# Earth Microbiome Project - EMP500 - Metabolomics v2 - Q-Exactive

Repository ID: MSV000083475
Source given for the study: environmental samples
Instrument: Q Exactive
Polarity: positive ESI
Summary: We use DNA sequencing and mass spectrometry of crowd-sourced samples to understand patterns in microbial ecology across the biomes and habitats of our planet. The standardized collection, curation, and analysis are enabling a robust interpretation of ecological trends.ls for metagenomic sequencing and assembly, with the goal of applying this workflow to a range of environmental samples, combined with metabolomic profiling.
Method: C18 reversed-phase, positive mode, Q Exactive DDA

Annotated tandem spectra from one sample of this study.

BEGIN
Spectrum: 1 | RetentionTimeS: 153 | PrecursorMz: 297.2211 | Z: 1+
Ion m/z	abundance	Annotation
81.070	87	C6H9+
105.070	73	C8H9+
119.086	51	C9H11+
123.044	65
145.101	113	C11H13+
151.850	55
159.117	165	C12H15+
171.116	117	C13H15+
173.133	109	C13H17+
183.118	70
185.132	111	C14H17+
197.131	78
211.148	57	C16H19+ (C5H10O lost)
223.147	83	C17H19+ (C4H10O lost)
232.929	84
237.163	50	C18H21+ (C3H8O lost)
239.179	57	C18H23+ (C3H6O lost)
250.938	58
251.181	56
253.195	138	C19H25+ (C2H4O lost)
279.210	403	C21H27+ (H2O lost)
297.221	999	precursor
END
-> Ion formula C21H29O+; adduct and structure open.
Ranked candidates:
  CC(=O)C1CCC2C3=CC=C4C=CCCC4(C)C3CCC12C as [M+H]+ 0.09
  17alpha-hydroxypregnenolone, CC(=O)C1(O)CCC2C3CC=C4CC(O)CCC4(C)C3CCC21C as [M+H-2H2O]+ 0.09
  not listed 0.82

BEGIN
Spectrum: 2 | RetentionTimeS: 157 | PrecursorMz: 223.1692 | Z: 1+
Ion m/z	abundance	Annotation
67.055	99	C5H7+
69.070	43	C5H9+
81.070	431	C6H9+
83.085	50	C6H11+
93.070	91	C7H9+
95.085	999	C7H11+
107.085	356	C8H11+
109.101	409	C8H13+
111.080	35
121.101	123
123.117	250	C9H15+
135.117	40
138.091	37
161.132	64	C12H17+ (C2H6O2 lost)
163.148	385	C12H19+ (C2H4O2 lost)
177.163	51	C13H21+ (CH2O2 lost)
187.148	83	C14H19+ (2 H2O lost)
205.159	137	C14H21O+ (H2O lost)
223.169	361	precursor
END
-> Ion formula C14H23O2+; adduct and structure open.

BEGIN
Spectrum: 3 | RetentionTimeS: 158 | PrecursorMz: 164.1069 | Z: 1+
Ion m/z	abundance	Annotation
67.019	47
69.034	76	C4H5O+ (C6H9N lost)
79.054	168	C6H7+ (C4H7NO lost)
81.070	44	C6H9+ (C4H5NO lost)
83.019	43
84.044	45	C4H6NO+ (C6H8 lost)
86.060	425	C4H8NO+ (C6H6 lost)
88.878	43
98.060	43	C5H8NO+ (C5H6 lost)
100.025	52
113.964	159
131.974	104
136.112	119	C9H14N+ (CO lost)
156.852	47
164.107	999	precursor
END
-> Ion formula C10H14NO+; adduct and structure open.

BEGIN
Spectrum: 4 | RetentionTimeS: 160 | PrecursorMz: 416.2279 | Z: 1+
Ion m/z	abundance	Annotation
54.925	46
81.070	197	C6H9+
84.081	77	C5H10N+
99.044	118	C5H7O2+
102.091	100	C5H12NO+
115.039	77	C5H7O3+
123.117	572	C9H15+
145.049	120	C6H9O4+
159.065	277	C7H11O4+
202.107	508	C9H16NO4+
216.123	999	C10H18NO4+
229.071	67	C10H13O6+
409.078	57
416.227	463	precursor
END
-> Ion formula C20H34NO8+; adduct and structure open.

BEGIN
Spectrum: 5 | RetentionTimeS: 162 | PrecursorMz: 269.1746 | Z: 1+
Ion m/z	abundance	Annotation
67.942	60
93.070	79	C7H9+
95.060	67
133.101	100	C10H13+
135.080	142	C9H11O+
173.133	78	C13H17+ (C2H8O4 lost)
177.162	64
179.106	260	C11H15O2+ (C4H10O2 lost)
197.117	253	C11H17O3+ (C4H8O lost)
233.154	98	C15H21O2+ (2 H2O lost)
269.174	999	precursor
END
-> Ion formula C15H25O4+; adduct and structure open.

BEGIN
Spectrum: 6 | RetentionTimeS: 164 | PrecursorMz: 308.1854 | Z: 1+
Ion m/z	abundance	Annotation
69.070	23
123.044	27	C7H7O2+
131.049	55	C9H7O+
137.060	71	C8H9O2+
145.064	45	C10H9O+
147.044	62	C9H7O2+
149.060	668	C9H9O2+
157.065	50	C11H9O+
161.059	46	C10H9O2+
163.075	224	C10H11O2+
164.070	28	C9H10NO2+
165.054	113	C9H9O3+
166.086	30	C9H12NO2+
173.060	44
175.074	50	C11H11O2+
189.090	40	C12H13O2+
209.146	25
255.138	69	C17H19O2+ (2 H2O + NH3 lost)
273.148	178	C17H21O3+ (H2O + NH3 lost)
290.176	58	C17H24NO3+ (H2O lost)
291.158	117	C17H23O4+ (NH3 lost)
308.185	999	precursor
END
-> Ion formula C17H26NO4+; adduct and structure open.

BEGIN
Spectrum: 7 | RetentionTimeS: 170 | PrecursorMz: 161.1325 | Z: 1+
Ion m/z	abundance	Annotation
53.937	50
67.054	74	C5H7+ (C7H10 lost)
80.045	52
81.070	112	C6H9+ (C6H8 lost)
91.054	163	C7H7+ (C5H10 lost)
105.070	692	C8H9+ (C4H8 lost)
119.085	425	C9H11+ (C3H6 lost)
133.101	234	C10H13+ (C2H4 lost)
161.132	999	precursor
END
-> Ion formula C12H17+; adduct and structure open.

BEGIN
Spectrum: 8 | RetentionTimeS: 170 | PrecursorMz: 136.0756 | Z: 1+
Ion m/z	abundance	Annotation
80.050	43	C5H6N+ (C3H4O lost)
91.054	151	C7H7+ (CH3NO lost)
93.070	78	C7H9+ (HNCO lost)
95.049	60	C6H7O+ (C2H3N lost)
108.081	411	C7H10N+ (CO lost)
118.066	41	C8H8N+ (H2O lost)
126.055	48
136.076	999	precursor
END
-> Ion formula C8H10NO+; adduct and structure open.

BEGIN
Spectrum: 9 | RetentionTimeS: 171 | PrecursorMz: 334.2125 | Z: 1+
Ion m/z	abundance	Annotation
86.060	61	C4H8NO+
98.060	200	C5H8NO+
124.076	785	C7H10NO+
136.062	55
164.107	999	C10H14NO+
209.128	276	C11H17N2O2+
249.160	256	C14H21N2O2+ (C4H7NO lost)
END
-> Likely formula C18H27N3O3 ([M+H]+, ion C18H28N3O3+).
Ranked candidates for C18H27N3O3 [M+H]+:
  O=C1CCCN1C=CCC(CCN1CCCC1=O)N1CCCC1=O (in silico) 0.07
  O=C1CCCN1C1CC(N2CCCC2=O)CC(N2CCCC2=O)C1 (in silico) 0.03
  not listed 0.90

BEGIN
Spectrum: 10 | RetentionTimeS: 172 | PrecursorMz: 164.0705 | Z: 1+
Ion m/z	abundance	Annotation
86.060	33
113.963	38
136.076	999	C8H10NO+ (CO lost)
164.070	301	precursor
END
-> Ion formula C9H10NO2+; adduct and structure open.

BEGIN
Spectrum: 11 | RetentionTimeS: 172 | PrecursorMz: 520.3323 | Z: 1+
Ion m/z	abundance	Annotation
87.044	83	C4H7O2+
89.060	999	C4H9O2+ (piece *CCOCCO)
131.070	30	C6H11O3+
133.086	636	C6H13O3+ (piece *CCOCCOCCO)
177.112	162	C8H17O4+ (piece *CCOCCOCCOCCO)
503.305	37	C22H47O12+ (NH3 lost)
END
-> C22H46O12, seen as [M+NH4]+. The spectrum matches undecaethylene glycol, OCCOCCOCCOCCOCCOCCOCCOCCOCCOCCOCCO (MSI level 2). Regioisomers cannot be ruled out by MS2. Class: Organooxygen compounds.

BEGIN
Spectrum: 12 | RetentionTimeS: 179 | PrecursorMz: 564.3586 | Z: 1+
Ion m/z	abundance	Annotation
87.044	108	C4H7O2+
89.060	999	C4H9O2+ (piece *CCOCCO)
131.070	33	C6H11O3+
133.086	600	C6H13O3+ (piece *CCOCCOCCO)
177.112	142	C8H17O4+ (piece *CCOCCOCCOCCO)
END
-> Putatively dodecaethylene glycol (C24H50O13, [M+NH4]+): OCCOCCOCCOCCOCCOCCOCCOCCOCCOCCOCCOCCO Regioisomers cannot be ruled out by MS2. Compound class: Organic oxygen compounds / Organooxygen compounds.

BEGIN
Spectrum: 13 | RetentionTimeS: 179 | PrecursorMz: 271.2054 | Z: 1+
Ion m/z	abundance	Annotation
81.070	57	C6H9+
84.081	75
91.054	56	C7H7+
93.070	81	C7H9+
95.085	155	C7H11+
105.070	56	C8H9+
107.085	44	C8H11+
119.085	87	C9H11+
121.101	98
131.085	113	C10H11+
143.085	59	C11H11+
157.101	72	C12H13+
171.117	48	C13H15+
173.132	49	C13H17+ (C6H10O lost)
183.117	59	C14H15+ (C5H12O lost)
197.132	48	C15H17+ (C4H10O lost)
201.127	60	C14H17O+ (C5H10 lost)
213.164	93	C16H21+ (C3H6O lost)
215.142	59	C15H19O+ (C4H8 lost)
243.211	128	C18H27+ (CO lost)
253.195	485	C19H25+ (H2O lost)
271.205	999	precursor
END
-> Level 4: C19H27O+.

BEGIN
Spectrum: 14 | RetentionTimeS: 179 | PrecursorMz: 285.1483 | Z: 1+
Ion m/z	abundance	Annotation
131.086	58	C10H11+
143.085	90	C11H11+
145.101	72	C11H13+
155.085	60	C12H11+
157.102	81	C12H13+
159.117	123	C12H15+
179.085	59	C14H11+
181.100	73	C14H13+
183.117	141	C14H15+
185.132	63	C14H17+
195.117	81	C15H15+ (C3H6O3 lost)
197.132	140	C15H17+ (C3H4O3 lost)
211.111	58	C15H15O+ (C3H6O2 lost)
211.148	99	C16H19+ (C2H2O3 lost)
221.132	157	C17H17+ (CH2O2 + H2O lost)
223.148	83	C17H19+ (CH2O3 lost)
225.128	116	C16H17O+ (C2H4O2 lost)
239.143	853	C17H19O+ (CH2O2 lost)
241.159	90	C17H21O+ (CO2 lost)
257.153	189	C17H21O2+ (CO lost)
267.138	999	C18H19O2+ (H2O lost)
285.148	648	precursor
END
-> Ion formula C18H21O3+; adduct and structure open.

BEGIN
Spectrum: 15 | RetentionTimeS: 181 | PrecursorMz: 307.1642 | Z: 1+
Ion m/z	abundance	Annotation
89.060	142
126.091	45	C7H12NO+
133.086	42
136.076	130	C8H10NO+
138.091	323	C8H12NO+
152.071	152	C8H10NO2+
164.070	999	C9H10NO2+
170.081	40	C8H12NO3+
182.081	222	C9H12NO3+
307.164	33	precursor
END
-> Ion formula C16H23N2O4+; adduct and structure open.

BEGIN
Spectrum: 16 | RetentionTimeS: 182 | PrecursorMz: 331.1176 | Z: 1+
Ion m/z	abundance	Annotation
123.044	175	C7H7O2+
149.060	999	C9H9O2+
161.059	65	C10H9O2+
295.095	98
313.106	68	C18H17O5+ (H2O lost)
314.175	122
END
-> Likely formula C18H18O6 ([M+H]+, ion C18H19O6+). Class: Furanoid lignans.
Ranked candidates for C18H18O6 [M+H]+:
  3,4-bis[(3,4-dihydroxyphenyl)methyl]oxolan-2-one, O=C1OCC(Cc2ccc(O)c(O)c2)C1Cc1ccc(O)c(O)c1 0.13
  O=C1OCC(Cc2cc(O)cc(O)c2)C1Cc1cc(O)cc(O)c1 (in silico) 0.06
  not listed 0.81

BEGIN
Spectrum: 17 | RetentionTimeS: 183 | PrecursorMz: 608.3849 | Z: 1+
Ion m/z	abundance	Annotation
87.044	110	C4H7O2+
89.060	999	C4H9O2+
131.070	37
133.086	577	C6H13O3+
177.112	137	C8H17O4+
END
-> Formula C26H54O14, ion [M+NH4]+. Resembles HO-PEG13-OH (OCCOCCOCCOCCOCCOCCOCCOCCOCCOCCOCCOCCOCCO) but not peak for peak; possibly an isomer.

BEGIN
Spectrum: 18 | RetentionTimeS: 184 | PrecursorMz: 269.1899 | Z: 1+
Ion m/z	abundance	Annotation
81.070	33	C6H9+
95.085	37	C7H11+
105.070	33	C8H9+
119.085	38	C9H11+
143.085	34	C11H11+
145.100	37	C11H13+
147.117	37	C11H15+
155.085	52	C12H11+
157.101	53	C12H13+
159.116	44	C12H15+
169.101	33	C13H13+
171.117	87	C13H15+ (C6H10O lost)
187.112	32	C13H15O+ (C6H10 lost)
195.117	38	C15H15+ (C4H10O lost)
209.132	76	C16H17+ (C3H8O lost)
211.147	158	C16H19+ (C3H6O lost)
213.164	82	C16H21+ (C3H4O lost)
223.148	73	C17H19+ (C2H6O lost)
225.165	32
241.195	136	C18H25+ (CO lost)
251.179	180	C19H23+ (H2O lost)
269.190	999	precursor
END
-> Ion formula C19H25O+; adduct and structure open.

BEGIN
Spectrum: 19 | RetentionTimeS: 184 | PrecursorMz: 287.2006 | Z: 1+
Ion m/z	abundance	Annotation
67.054	66	C5H7+
81.070	63	C6H9+
93.069	66	C7H9+
95.086	93	C7H11+
107.086	68	C8H11+
121.101	66
133.100	72	C10H13+
137.096	154	C9H13O+
141.058	51
145.100	80	C11H13+
155.086	64	C12H11+
159.117	124	C12H15+
161.132	67	C12H17+
167.085	55
185.132	143	C14H17+
213.164	77	C16H21+ (C3H6O2 lost)
241.195	245	C18H25+ (CH2O2 lost)
245.191	50
251.179	106	C19H23+ (2 H2O lost)
259.205	129	C18H27O+ (CO lost)
269.189	282	C19H25O+ (H2O lost)
287.200	999	precursor
END
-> Ion formula C19H27O2+; adduct and structure open.

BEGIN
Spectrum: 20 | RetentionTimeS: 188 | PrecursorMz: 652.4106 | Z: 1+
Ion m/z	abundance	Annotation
87.044	135	C4H7O2+
89.060	999	C4H9O2+
133.086	549	C6H13O3+
175.096	33	C8H15O4+
177.112	149	C8H17O4+
END
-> Formula C28H58O15, ion [M+NH4]+. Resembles HO-PEG14-OH (OCCOCCOCCOCCOCCOCCOCCOCCOCCOCCOCCOCCOCCOCCO) but not peak for peak; possibly an isomer.

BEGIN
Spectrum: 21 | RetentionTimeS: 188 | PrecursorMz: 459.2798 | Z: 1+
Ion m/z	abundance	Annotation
89.060	999	C4H9O2+ (piece *CCOCCO)
107.071	72	C4H11O3+ (piece *OCCOCCO)
115.148	61	C8H19+
115.972	58
133.086	512	C6H13O3+ (piece *CCOCCOCCO)
152.036	63
177.112	103	C8H17O4+ (piece *CCOCCOCCOCCO)
END
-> Best structure, with high confidence: decaethylene glycol, OCCOCCOCCOCCOCCOCCOCCOCCOCCOCCO (C20H42O11, [M+H]+). Class: Organooxygen compounds.
Ranked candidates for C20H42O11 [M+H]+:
  decaethylene glycol, OCCOCCOCCOCCOCCOCCOCCOCCOCCOCCO 0.90
  not listed 0.10

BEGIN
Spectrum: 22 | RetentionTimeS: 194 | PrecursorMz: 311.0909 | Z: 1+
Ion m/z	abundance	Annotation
107.049	117	C7H7O+
121.028	42	C7H5O2+
145.065	34
210.066	33
211.075	95	C14H11O2+
219.079	38
221.095	49	C16H13O+ (C2H2O4 lost)
237.090	96
247.075	975	C17H11O2+ (CH2O2 + H2O lost)
249.091	71	C17H13O2+ (CH2O3 lost)
265.085	196	C17H13O3+ (CH2O2 lost)
293.081	46	C18H13O4+ (H2O lost)
311.091	999	precursor
END
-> Likely formula C18H14O5 ([M+H]+, ion C18H15O5+).

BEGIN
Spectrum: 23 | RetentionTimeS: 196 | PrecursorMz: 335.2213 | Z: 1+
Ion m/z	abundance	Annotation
93.070	99	C7H9+
95.085	88	C7H11+
107.085	81	C8H11+
137.045	84
159.117	115	C12H15+
161.132	159	C12H17+
163.095	107
171.117	73	C13H15+
197.132	133
207.138	94	C13H19O2+
211.148	100
213.164	97	C16H21+
215.179	74	C16H23+
253.195	825	C19H25+ (CH6O4 lost)
257.154	125	C17H21O2+ (C3H10O2 lost)
261.184	166	C17H25O2+ (C3H6O2 lost)
271.205	999	C19H27O+ (CH2O2 + H2O lost)
281.189	73	C20H25O+ (3 H2O lost)
289.218	114
299.200	513	C20H27O2+ (2 H2O lost)
317.211	274	C20H29O3+ (H2O lost)
335.219	434	precursor
END
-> Ion formula C20H31O4+; adduct and structure open.

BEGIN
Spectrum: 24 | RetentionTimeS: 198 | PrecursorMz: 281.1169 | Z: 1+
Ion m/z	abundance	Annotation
107.049	727	C7H7O+
133.065	223	C9H9O+
145.065	145	C10H9O+
159.080	39	C11H11O+
161.060	162	C10H9O2+
187.075	285	C12H11O2+ (C6H6O lost)
235.112	33	C17H15O+ (CH2O2 lost)
239.107	88	C16H15O2+ (C2H2O lost)
263.106	317	C18H15O2+ (H2O lost)
281.117	999	precursor
END
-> Ion formula C18H17O3+; adduct and structure open.

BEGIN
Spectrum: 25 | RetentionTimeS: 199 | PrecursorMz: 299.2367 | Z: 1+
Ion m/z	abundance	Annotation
81.070	169	C6H9+
93.070	114	C7H9+
95.085	111	C7H11+
105.069	97	C8H9+
107.085	106	C8H11+
109.101	93	C8H13+
121.101	106
133.101	150	C10H13+
145.101	153	C11H13+
147.117	99	C11H15+
157.101	118	C12H13+
159.117	173	C12H15+
171.117	100	C13H15+
173.132	148	C13H17+
185.132	118	C14H17+
187.148	122	C14H19+
197.132	118	C15H17+
199.148	101	C15H19+
211.148	96	C16H19+ (C5H12O lost)
253.195	270	C19H25+ (C2H6O lost)
281.226	580	C21H29+ (H2O lost)
299.236	999	precursor
END
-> Ion formula C21H31O+; adduct and structure open. Class: Steroids and steroid derivatives.
